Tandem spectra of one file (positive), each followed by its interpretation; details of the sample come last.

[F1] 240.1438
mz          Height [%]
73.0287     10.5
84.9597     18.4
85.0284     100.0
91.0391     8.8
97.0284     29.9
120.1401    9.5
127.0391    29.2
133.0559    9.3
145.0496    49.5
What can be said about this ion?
Ion C9H22NO6+, likely [M+NH4]+ of C9H18O6; structure open. Class: Organooxygen compounds. Observed at 0.5 min.
Candidates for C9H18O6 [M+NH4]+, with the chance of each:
- 0.37 2-(hydroxymethyl)-6-propan-2-yloxyoxane-3,4,5-triol, CC(C)OC1OC(CO)C(O)C(O)C1O
- 0.22 2-(hydroxymethyl)-6-propoxyoxane-3,4,5-triol, CCCOC1OC(CO)C(O)C(O)C1O
- 0.41 not listed
Fragment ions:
- m/z 145.0496 C6H9O4+
- m/z 127.0391 C6H7O3+
- m/z 97.0284 C5H5O2+
- m/z 91.0391 C3H7O3+
- m/z 85.0284 C4H5O2+
- m/z 73.0287 C3H5O2+

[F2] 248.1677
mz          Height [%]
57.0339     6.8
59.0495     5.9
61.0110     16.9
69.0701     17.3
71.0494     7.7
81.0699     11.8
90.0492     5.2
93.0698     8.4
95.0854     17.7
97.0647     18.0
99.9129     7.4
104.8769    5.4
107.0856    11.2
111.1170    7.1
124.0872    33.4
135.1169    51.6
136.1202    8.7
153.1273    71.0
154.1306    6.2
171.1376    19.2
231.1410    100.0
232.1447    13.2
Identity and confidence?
Ion formula C12H26NO2S+; adduct and structure open. Observed at 3.6 min.
Fragment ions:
- m/z 231.1410 C12H23O2S+
- m/z 171.1376 C10H19O2+
- m/z 153.1273 C10H17O+
- m/z 135.1169 C10H15+
- m/z 111.1170 C8H15+
- m/z 107.0856 C8H11+
- m/z 97.0647 C6H9O+
- m/z 95.0854 C7H11+
- m/z 93.0698 C7H9+
- m/z 81.0699 C6H9+
- m/z 71.0494 C4H7O+
- m/z 69.0701 C5H9+
- m/z 61.0110 C2H5S+
- m/z 59.0495 C3H7O+
- m/z 57.0339 C3H5O+

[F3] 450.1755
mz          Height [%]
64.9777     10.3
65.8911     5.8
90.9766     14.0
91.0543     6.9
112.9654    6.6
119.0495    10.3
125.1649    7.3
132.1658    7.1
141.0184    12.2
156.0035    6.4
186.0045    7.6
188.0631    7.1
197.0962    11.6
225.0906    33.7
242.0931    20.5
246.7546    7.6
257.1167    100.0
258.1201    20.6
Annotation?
Ion C22H28NO9+, likely [M+NH4]+ of C22H24O9; structure open. Observed at 3.8 min.
Fragment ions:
- m/z 257.1167 C16H17O3+
- m/z 242.0931 C15H14O3+•
- m/z 225.0906 C15H13O2+
- m/z 197.0962 C14H13O+
- m/z 141.0184 C6H5O4+
- m/z 119.0495 C8H7O+
- m/z 91.0543 C7H7+

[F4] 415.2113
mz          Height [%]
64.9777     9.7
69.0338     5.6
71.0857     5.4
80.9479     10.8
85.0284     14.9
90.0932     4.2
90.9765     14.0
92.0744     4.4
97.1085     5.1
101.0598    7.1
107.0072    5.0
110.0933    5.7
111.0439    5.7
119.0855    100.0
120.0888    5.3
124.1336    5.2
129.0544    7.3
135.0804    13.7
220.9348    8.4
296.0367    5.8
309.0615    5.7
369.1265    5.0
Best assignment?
Ion formula C24H31O6+; adduct and structure open. Observed at 4.6 min.
Fragment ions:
- m/z 135.0804 C9H11O+
- m/z 129.0544 C6H9O3+
- m/z 119.0855 C9H11+
- m/z 111.0439 C6H7O2+
- m/z 101.0598 C5H9O2+
- m/z 85.0284 C4H5O2+
- m/z 71.0857 C5H11+
- m/z 69.0338 C4H5O+

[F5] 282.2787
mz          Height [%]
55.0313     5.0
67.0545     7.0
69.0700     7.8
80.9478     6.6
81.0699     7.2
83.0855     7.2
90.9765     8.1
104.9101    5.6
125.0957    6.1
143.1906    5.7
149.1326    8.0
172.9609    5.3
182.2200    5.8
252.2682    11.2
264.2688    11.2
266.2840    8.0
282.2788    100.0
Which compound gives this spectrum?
Ion formula C18H36NO+; adduct and structure open. Observed at 4.9 min.
Fragment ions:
- m/z 282.2788 precursor
- m/z 264.2688 C18H34N+
- m/z 252.2682 C17H34N+
- m/z 149.1326 C11H17+
- m/z 125.0957 C8H13O+
- m/z 83.0855 C6H11+
- m/z 81.0699 C6H9+
- m/z 69.0700 C5H9+
- m/z 67.0545 C5H7+

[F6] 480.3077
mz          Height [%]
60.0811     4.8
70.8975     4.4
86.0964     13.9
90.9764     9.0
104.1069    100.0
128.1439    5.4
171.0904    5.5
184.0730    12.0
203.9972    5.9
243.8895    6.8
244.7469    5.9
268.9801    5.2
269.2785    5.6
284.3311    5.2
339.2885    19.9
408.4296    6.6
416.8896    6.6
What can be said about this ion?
Ion formula C23H47NO7P+; adduct and structure open. Class: Glycerophospholipids. Observed at 5.4 min.
Fragment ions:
- m/z 339.2885 C21H39O3+
- m/z 284.3311 C19H42N+
- m/z 184.0730 C5H15NO4P+
- m/z 128.1439 C8H18N+
- m/z 104.1069 C5H14NO+
- m/z 86.0964 C5H12N+
- m/z 60.0811 C3H10N+

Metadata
Species: Mus sp.
MS platform: Q Exactive
Material: small intestine lumen contents
Title: Mice GI lumen contents
Keywords: Metabolomics, Mice, Mice GI contents
